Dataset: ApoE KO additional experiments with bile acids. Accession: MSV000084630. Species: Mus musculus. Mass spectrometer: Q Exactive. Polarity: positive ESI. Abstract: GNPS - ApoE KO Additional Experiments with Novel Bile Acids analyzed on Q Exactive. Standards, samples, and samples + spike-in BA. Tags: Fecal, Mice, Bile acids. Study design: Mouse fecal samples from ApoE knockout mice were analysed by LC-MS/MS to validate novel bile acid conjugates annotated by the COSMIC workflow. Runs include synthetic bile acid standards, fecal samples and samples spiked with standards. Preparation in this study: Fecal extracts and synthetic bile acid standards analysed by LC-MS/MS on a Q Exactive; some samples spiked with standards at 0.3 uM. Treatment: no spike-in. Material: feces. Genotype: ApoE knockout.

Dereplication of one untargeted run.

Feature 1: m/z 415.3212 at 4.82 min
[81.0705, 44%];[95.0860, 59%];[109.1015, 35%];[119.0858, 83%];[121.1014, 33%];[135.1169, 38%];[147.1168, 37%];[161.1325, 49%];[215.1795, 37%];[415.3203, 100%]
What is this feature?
The ion is C27H43O3+.
Peak formulas, by exact mass: 81.0705 = C6H9+ | 95.0860 = C7H11+ | 109.1015 = C8H13+ | 119.0858 = C9H11+ | 121.1014 = C9H13+ | 135.1169 = C10H15+ | 147.1168 = C11H15+ | 161.1325 = C12H17+ | 215.1795 = C16H23+ | 415.3203 = C27H43O3+ precursor

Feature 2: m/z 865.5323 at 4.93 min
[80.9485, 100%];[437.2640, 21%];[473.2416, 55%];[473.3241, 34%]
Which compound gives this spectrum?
Unassigned.

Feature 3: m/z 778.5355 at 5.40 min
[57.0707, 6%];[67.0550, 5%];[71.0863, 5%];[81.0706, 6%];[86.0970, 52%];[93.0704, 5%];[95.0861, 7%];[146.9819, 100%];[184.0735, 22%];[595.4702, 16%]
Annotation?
C42H78NNaO8P+; most likely C42H78NO8P as [M+Na]+. No structure assigned.
Peak formulas, by exact mass: 57.0707 = C4H9+ | 67.0550 = C5H7+ | 71.0863 = C5H11+ | 81.0706 = C6H9+ | 86.0970 = C5H12N+ | 93.0704 = C7H9+ | 95.0861 = C7H11+ | 146.9819 = C2H5NaO4P+

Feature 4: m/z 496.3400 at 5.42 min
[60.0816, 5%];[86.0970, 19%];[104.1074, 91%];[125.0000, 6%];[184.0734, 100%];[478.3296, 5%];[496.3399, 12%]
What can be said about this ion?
LPC 16:0, C24H50NO7P, [M+H]+; lysophosphatidylcholine by its class-specific fragments. The spectrum gives chain length, not branching or attachment site.
Peak formulas, by exact mass: 60.0816 = C3H10N+ | 86.0970 = C5H12N+ | 104.1074 = C5H14NO+ | 125.0000 = C2H6O4P+ | 184.0734 = C5H15NO4P+ | 478.3296 = C24H49NO6P+ (H2O lost) | 496.3399 = C24H51NO7P+ precursor

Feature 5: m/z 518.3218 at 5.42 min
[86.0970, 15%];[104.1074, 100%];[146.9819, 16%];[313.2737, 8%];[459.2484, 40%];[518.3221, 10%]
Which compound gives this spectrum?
LPC 16:0, C24H50NO7P, [M+Na]+ (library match). Branching and the place of the chain on the backbone are not determined.
Peak formulas, by exact mass: 86.0970 = C5H12N+ | 104.1074 = C5H14NO+ | 146.9819 = C2H5NaO4P+ | 313.2737 = C19H37O3+ | 459.2484 = C21H41NaO7P+ (C3H9N lost) | 518.3221 = C24H50NNaO7P+ precursor

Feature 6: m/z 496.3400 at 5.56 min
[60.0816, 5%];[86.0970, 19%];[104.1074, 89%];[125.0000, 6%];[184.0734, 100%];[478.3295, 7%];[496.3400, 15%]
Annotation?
[M+H]+ of LPC 16:0, C24H50NO7P (rule-based lipid annotation).
Peak formulas, by exact mass: 60.0816 = C3H10N+ | 86.0970 = C5H12N+ | 104.1074 = C5H14NO+ | 125.0000 = C2H6O4P+ | 184.0734 = C5H15NO4P+ | 478.3295 = C24H49NO6P+ (H2O lost) | 496.3400 = C24H51NO7P+ precursor

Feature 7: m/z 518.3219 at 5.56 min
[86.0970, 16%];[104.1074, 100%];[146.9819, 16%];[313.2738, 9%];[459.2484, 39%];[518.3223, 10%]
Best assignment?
C24H50NO7P, seen as [M+Na]+: LPC 16:0.
Peak formulas, by exact mass: 86.0970 = C5H12N+ | 104.1074 = C5H14NO+ | 146.9819 = C2H5NaO4P+ | 313.2738 = C19H37O3+ | 459.2484 = C21H41NaO7P+ (C3H9N lost) | 518.3223 = C24H50NNaO7P+ precursor

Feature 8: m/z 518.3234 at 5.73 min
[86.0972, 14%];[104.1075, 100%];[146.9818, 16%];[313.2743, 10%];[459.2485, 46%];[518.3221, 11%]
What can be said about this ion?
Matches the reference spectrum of LPC 16:0: C24H50NO7P, ion [M+Na]+.
Peak formulas, by exact mass: 86.0972 = C5H12N+ | 104.1075 = C5H14NO+ | 146.9818 = C2H5NaO4P+ | 313.2743 = C19H37O3+ | 459.2485 = C21H41NaO7P+ (C3H9N lost) | 518.3221 = C24H50NNaO7P+ precursor

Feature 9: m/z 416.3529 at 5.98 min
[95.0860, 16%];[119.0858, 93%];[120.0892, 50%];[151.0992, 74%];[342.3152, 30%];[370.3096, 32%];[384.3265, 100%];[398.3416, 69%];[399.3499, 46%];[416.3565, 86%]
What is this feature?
No annotation.

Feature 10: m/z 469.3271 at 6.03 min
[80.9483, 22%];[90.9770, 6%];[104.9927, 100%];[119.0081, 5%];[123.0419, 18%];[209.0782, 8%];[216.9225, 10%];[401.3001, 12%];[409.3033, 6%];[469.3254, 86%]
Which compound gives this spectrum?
Not annotated.

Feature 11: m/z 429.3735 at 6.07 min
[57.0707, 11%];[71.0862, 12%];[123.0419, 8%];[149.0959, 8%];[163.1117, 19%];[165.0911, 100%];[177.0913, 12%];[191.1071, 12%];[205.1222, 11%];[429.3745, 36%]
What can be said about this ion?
The ion is C29H49O2+.
Peak formulas, by exact mass: 57.0707 = C4H9+ | 71.0862 = C5H11+ | 149.0959 = C10H13O+ | 163.1117 = C11H15O+ | 165.0911 = C10H13O2+ | 177.0913 = C11H13O2+ | 191.1071 = C12H15O2+ | 205.1222 = C13H17O2+ | 429.3745 = C29H49O2+ precursor
Possible structures for C29H48O2 [M+H]+ (probability): Cc1c(C)c2c(c(C)c1O)CCC(C)(C=CCC(C)CCCC(C)CCCC(C)C)O2 (0.26) | something else (0.74)

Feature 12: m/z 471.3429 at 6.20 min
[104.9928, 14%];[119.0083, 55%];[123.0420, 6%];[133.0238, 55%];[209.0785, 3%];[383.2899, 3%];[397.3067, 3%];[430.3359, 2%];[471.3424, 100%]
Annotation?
Not annotated.
